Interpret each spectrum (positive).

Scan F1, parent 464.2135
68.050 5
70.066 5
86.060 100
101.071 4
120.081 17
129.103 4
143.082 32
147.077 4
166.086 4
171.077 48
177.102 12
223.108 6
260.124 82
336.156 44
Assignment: Fragment formulas: 336.156 C16H22N3O5+, 260.124 C10H18N3O5+, 171.077 C7H11N2O3+, 86.060 C4H8NO+. Ion C21H30N5O7+, likely [M+H]+ of C21H29N5O7; structure open. Likely class: Carboxylic acids and derivatives. Estimated probability 0.97. Observed at 2.1 min.
Ranked candidates for C21H29N5O7 [M+H]+: CC(NC(=O)CNC(=O)C1CC(O)CN1C(=O)C(Cc1ccccc1)NC(=O)CN)C(=O)O (in silico) 0.22; other 0.78

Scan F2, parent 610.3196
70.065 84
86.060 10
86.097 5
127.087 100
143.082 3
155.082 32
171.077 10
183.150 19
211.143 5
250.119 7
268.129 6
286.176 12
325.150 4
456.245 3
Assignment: Fragment formulas: 286.176 C13H24N3O4+, 183.150 C10H19N2O+, 171.077 C7H11N2O3+, 155.082 C7H11N2O2+, 127.087 C6H11N2O+, 70.065 C4H8N+. Composition C27H44N7O9+; not identified further. Likely class: Polypeptides. Estimated probability 0.93. Observed at 1.9 min.

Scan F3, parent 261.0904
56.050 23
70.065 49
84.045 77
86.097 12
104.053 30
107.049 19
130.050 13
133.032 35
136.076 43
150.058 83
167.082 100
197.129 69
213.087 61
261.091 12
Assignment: Fragments: 167.082 C8H11N2O2+, 150.058 C5H12NO2S+, 84.045 C4H6NO+. Level 3: C10H16N2O4S | [M+H]+ | PyroGlu-Met or isomer | CSCCC(NC(=O)C1CCC(=O)N1)C(=O)O. Class: Carboxylic acids and derivatives. Observed at 2.0 min.

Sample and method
Acquired on: Q Exactive
Preparation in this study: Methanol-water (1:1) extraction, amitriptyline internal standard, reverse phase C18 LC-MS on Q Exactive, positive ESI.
Setting: anaerobic
Extract: methanol-water (1:1)
Method: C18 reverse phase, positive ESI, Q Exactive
Medium: diluted BHI
Run type: medium control
Time: 0 h
Treatment: none (BHI only)
Study: Bacteroides thetaiotaomicron
Accession: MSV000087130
